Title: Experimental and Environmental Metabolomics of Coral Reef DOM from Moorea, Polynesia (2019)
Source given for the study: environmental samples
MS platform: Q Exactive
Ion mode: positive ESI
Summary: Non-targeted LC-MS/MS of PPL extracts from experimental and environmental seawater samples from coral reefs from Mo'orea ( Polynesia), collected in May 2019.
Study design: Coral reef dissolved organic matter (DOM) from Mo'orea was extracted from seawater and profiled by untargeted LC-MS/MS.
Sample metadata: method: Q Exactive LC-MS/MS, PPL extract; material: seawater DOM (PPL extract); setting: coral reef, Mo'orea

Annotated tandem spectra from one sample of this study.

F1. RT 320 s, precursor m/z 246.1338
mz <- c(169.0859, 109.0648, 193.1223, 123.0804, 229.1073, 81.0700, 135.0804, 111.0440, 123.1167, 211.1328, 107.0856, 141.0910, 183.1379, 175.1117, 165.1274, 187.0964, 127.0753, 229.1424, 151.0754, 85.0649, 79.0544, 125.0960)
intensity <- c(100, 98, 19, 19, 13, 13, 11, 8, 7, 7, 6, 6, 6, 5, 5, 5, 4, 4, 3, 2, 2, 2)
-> C11H20NO5+; most likely C11H16O5 as [M+NH4]+. No structure assigned. (p = 0.99).
Assigned peaks: 229.1073 C11H17O5+ (loss of NH3); 187.0964 C9H15O4+ (loss of C2H5NO); 169.0859 C9H13O3+ (loss of C2H7NO2); 141.0910 C8H13O2+ (loss of C3H7NO3); 135.0804 C9H11O+ (loss of C2H9NO4); 127.0753 C7H11O2+ (loss of C4H9NO3); 123.1167 C9H15+ (loss of C2H5NO5); 123.0804 C8H11O+ (loss of C3H9NO4); 111.0440 C6H7O2+ (loss of C5H13NO3); 109.0648 C7H9O+ (loss of C4H11NO4); 107.0856 C8H11+ (loss of C3H9NO5); 81.0700 C6H9+ (loss of C5H11NO5)

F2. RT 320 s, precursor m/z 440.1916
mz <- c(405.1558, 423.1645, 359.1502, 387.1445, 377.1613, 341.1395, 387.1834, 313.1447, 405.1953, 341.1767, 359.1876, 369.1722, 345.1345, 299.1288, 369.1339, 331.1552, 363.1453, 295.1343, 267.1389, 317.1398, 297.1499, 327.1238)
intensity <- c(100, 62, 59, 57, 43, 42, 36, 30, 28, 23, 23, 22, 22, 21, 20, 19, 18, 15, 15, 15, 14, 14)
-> C21H30NO9+; most likely C21H26O9 as [M+NH4]+. No structure assigned. (p = 0.98).
Assigned peaks: 423.1645 C21H27O9+ (loss of NH3); 405.1558 C21H25O8+ (loss of H2O + NH3); 387.1445 C21H23O7+ (loss of 2 H2O + NH3); 369.1339 C21H21O6+ (loss of H9NO3); 345.1345 C19H21O6+ (loss of C2H9NO3); 341.1395 C20H21O5+ (loss of CH9NO4); 327.1238 C19H19O5+ (loss of C2H11NO4); 299.1288 C18H19O4+ (loss of C3H11NO5); 267.1389 C18H19O2+ (loss of C3H11NO7)

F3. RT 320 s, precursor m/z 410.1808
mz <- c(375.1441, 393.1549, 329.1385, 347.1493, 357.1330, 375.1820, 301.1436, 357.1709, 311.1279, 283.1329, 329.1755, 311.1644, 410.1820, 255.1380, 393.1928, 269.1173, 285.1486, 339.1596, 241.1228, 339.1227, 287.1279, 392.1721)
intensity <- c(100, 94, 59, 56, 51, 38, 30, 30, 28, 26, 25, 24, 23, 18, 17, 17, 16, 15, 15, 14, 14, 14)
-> The ion is C20H28NO8+. (p = 1.00).
Assigned peaks: 410.1820 precursor; 393.1549 C20H25O8+ (loss of NH3); 375.1441 C20H23O7+ (loss of H2O + NH3); 357.1330 C20H21O6+ (loss of 2 H2O + NH3); 347.1493 C19H23O6+ (loss of CH5NO2); 339.1227 C20H19O5+ (loss of H9NO3); 329.1385 C19H21O5+ (loss of CH7NO3); 311.1279 C19H19O4+ (loss of CH9NO4); 301.1436 C18H21O4+ (loss of C2H7NO4); 287.1279 C17H19O4+ (loss of C3H9NO4); 285.1486 C18H21O3+ (loss of C2H7NO5); 283.1329 C18H19O3+ (loss of C2H9NO5); 269.1173 C17H17O3+ (loss of C3H11NO5); 255.1380 C17H19O2+ (loss of C3H9NO6); 241.1228 C16H17O2+ (loss of C4H11NO6)

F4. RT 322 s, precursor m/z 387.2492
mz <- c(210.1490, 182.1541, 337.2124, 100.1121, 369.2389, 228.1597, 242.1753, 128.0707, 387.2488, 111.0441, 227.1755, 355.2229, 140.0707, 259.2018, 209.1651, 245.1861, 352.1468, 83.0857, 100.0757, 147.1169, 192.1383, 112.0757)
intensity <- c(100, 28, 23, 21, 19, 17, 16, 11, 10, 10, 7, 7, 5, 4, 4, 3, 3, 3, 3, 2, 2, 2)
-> C19H35N2O6+; most likely C19H34N2O6 as [M+H]+. No structure assigned. (p = 1.00).
Assigned peaks: 387.2488 precursor; 369.2389 C19H33N2O5+ (loss of H2O); 355.2229 C18H31N2O5+ (loss of CH4O); 337.2124 C18H29N2O4+ (loss of CH6O2); 242.1753 C13H24NO3+ (loss of C6H11NO3); 228.1597 C12H22NO3+ (loss of C7H13NO3); 227.1755 C12H23N2O2+ (loss of C7H12O4); 210.1490 C12H20NO2+ (loss of C7H15NO4); 182.1541 C11H20NO+; 140.0707 C7H10NO2+; 128.0707 C6H10NO2+; 111.0441 C6H7O2+; 100.1121 C6H14N+

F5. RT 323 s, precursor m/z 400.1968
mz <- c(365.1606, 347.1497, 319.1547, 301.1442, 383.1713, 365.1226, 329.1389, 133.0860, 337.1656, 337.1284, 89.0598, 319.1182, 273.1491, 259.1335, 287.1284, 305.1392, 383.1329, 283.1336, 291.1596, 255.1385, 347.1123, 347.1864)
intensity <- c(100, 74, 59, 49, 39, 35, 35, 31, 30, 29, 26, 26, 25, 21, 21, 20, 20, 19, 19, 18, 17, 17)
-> C19H30NO8+; most likely C19H26O8 as [M+NH4]+. No structure assigned. (p = 0.98).
Assigned peaks: 383.1713 C19H27O8+ (loss of NH3); 365.1606 C19H25O7+ (loss of H2O + NH3); 347.1497 C19H23O6+ (loss of 2 H2O + NH3); 337.1656 C18H25O6+ (loss of CH5NO2); 337.1284 C17H21O7+ (loss of C2H9NO); 329.1389 C19H21O5+ (loss of H9NO3); 319.1547 C18H23O5+ (loss of CH7NO3); 319.1182 C17H19O6+ (loss of C2H11NO2); 305.1392 C17H21O5+ (loss of C2H9NO3); 301.1442 C18H21O4+ (loss of CH9NO4); 291.1596 C17H23O4+ (loss of C2H7NO4); 287.1284 C17H19O4+ (loss of C2H11NO4); 283.1336 C18H19O3+ (loss of CH11NO5); 273.1491 C17H21O3+ (loss of C2H9NO5); 259.1335 C16H19O3+ (loss of C3H11NO5); 255.1385 C17H19O2+ (loss of C2H11NO6); 133.0860 C6H13O3+; 89.0598 C4H9O2+

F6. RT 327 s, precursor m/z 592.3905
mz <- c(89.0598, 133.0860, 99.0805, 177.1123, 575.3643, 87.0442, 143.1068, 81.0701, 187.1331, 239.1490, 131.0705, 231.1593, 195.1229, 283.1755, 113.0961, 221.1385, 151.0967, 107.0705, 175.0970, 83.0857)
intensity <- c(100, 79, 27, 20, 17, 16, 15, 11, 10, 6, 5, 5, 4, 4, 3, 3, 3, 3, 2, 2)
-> C26H58NO13+; most likely C26H54O13 as [M+NH4]+. No structure assigned. Class: Organooxygen compounds. (p = 0.99).
Assigned peaks: 575.3643 C26H55O13+ (loss of NH3); 283.1755 C12H27O7+; 239.1490 C10H23O6+; 231.1593 C12H23O4+; 195.1229 C8H19O5+; 187.1331 C10H19O3+; 177.1123 C8H17O4+; 143.1068 C8H15O2+; 133.0860 C6H13O3+; 131.0705 C6H11O3+; 99.0805 C6H11O+; 89.0598 C4H9O2+; 87.0442 C4H7O2+; 81.0701 C6H9+

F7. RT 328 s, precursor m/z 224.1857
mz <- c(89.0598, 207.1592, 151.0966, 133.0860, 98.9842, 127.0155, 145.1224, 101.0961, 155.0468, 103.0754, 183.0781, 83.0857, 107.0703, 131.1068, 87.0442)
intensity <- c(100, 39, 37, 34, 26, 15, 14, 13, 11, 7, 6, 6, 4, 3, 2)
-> C10H22O4, seen as [M+NH4]+; assigned to Triethylene glycol monobutyl ether, CCCCOCCOCCOCCO. (p = 0.96).
Chance of each structure for C10H22O4 [M+NH4]+: Triethylene glycol monobutyl ether, CCCCOCCOCCOCCO: 96%; none of these: 4%
Assigned peaks: 207.1592 C10H23O4+ (loss of NH3); 151.0966 C6H15O4+ (loss of C4H11N); 145.1224 C8H17O2+ (loss of C2H9NO2); 103.0754 C5H11O2+ (loss of C5H15NO2); 101.0961 C6H13O+ (loss of C4H13NO3); 89.0598 C4H9O2+ (loss of C6H17NO2); 83.0857 C6H11+ (loss of C4H15NO4)

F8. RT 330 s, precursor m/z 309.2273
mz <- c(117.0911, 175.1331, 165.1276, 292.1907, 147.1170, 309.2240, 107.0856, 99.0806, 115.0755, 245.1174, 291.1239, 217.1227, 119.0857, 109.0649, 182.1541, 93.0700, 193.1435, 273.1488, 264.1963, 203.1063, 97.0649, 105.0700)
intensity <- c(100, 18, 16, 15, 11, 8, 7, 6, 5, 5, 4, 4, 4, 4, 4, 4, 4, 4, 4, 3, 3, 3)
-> C15H33O6+; most likely C15H32O6 as [M+H]+. No structure assigned. Class: Organooxygen compounds. (p = 0.99).
Assigned peaks: 309.2240 precursor; 175.1331 C9H19O3+ (loss of C6H14O3); 165.1276 C11H17O+ (loss of C4H16O5); 147.1170 C11H15+ (loss of C4H18O6); 119.0857 C9H11+ (loss of C6H22O6); 117.0911 C6H13O2+ (loss of C9H20O4); 115.0755 C6H11O2+ (loss of C9H22O4); 109.0649 C7H9O+; 107.0856 C8H11+; 99.0806 C6H11O+

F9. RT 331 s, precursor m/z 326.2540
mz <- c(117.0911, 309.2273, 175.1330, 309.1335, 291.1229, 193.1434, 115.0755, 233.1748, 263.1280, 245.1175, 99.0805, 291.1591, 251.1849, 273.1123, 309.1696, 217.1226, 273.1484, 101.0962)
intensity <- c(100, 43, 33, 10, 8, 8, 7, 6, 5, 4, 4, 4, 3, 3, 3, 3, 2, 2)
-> C15H36NO6+; most likely C15H32O6 as [M+NH4]+. No structure assigned. Class: Organooxygen compounds. (p = 1.00).
Assigned peaks: 309.2273 C15H33O6+ (loss of NH3); 233.1748 C12H25O4+ (loss of C3H11NO2); 193.1434 C9H21O4+ (loss of C6H15NO2); 175.1330 C9H19O3+ (loss of C6H17NO3); 117.0911 C6H13O2+; 115.0755 C6H11O2+

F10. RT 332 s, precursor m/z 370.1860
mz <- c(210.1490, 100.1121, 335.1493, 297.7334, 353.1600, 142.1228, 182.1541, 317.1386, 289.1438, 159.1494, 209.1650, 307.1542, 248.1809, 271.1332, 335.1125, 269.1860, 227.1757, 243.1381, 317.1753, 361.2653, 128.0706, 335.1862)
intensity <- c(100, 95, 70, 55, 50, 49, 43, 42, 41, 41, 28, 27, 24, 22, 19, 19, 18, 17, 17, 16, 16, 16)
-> The ion is C18H28NO7+. (p = 1.00).
Assigned peaks: 353.1600 C18H25O7+ (loss of NH3); 335.1493 C18H23O6+ (loss of H2O + NH3); 317.1386 C18H21O5+ (loss of 2 H2O + NH3); 307.1542 C17H23O5+ (loss of CH5NO2); 289.1438 C17H21O4+ (loss of CH7NO3); 271.1332 C17H19O3+ (loss of CH9NO4); 243.1381 C16H19O2+ (loss of C2H9NO5); 210.1490 C12H20NO2+ (loss of C6H8O5); 182.1541 C11H20NO+ (loss of C7H8O6)

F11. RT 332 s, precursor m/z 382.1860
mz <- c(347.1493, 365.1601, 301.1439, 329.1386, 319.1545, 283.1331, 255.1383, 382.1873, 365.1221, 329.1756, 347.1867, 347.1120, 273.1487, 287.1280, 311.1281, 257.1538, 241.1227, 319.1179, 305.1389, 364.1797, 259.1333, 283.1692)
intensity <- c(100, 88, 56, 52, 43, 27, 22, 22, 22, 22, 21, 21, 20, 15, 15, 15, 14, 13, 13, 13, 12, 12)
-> C19H28NO7+; most likely C19H24O7 as [M+NH4]+. No structure assigned. (p = 0.98).
Assigned peaks: 382.1873 precursor; 365.1601 C19H25O7+ (loss of NH3); 347.1493 C19H23O6+ (loss of H2O + NH3); 329.1386 C19H21O5+ (loss of 2 H2O + NH3); 319.1545 C18H23O5+ (loss of CH5NO2); 319.1179 C17H19O6+ (loss of C2H9NO); 311.1281 C19H19O4+ (loss of H9NO3); 305.1389 C17H21O5+ (loss of C2H7NO2); 301.1439 C18H21O4+ (loss of CH7NO3); 287.1280 C17H19O4+ (loss of C2H9NO3); 283.1331 C18H19O3+ (loss of CH9NO4); 273.1487 C17H21O3+ (loss of C2H7NO4); 259.1333 C16H19O3+ (loss of C3H9NO4); 257.1538 C17H21O2+ (loss of C2H7NO5); 255.1383 C17H19O2+ (loss of C2H9NO5); 241.1227 C16H17O2+ (loss of C3H11NO5)

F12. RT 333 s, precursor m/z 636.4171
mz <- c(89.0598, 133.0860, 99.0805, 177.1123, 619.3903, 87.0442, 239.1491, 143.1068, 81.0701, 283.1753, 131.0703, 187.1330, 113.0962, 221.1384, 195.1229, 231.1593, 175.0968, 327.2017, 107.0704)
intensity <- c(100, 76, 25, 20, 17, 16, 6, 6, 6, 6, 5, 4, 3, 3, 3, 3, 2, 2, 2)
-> C28H62NO14+; most likely C28H58O14 as [M+NH4]+. No structure assigned. (p = 0.99).
Assigned peaks: 619.3903 C28H59O14+ (loss of NH3); 283.1753 C12H27O7+; 239.1491 C10H23O6+; 177.1123 C8H17O4+; 143.1068 C8H15O2+; 133.0860 C6H13O3+; 131.0703 C6H11O3+; 99.0805 C6H11O+; 89.0598 C4H9O2+; 87.0442 C4H7O2+; 81.0701 C6H9+
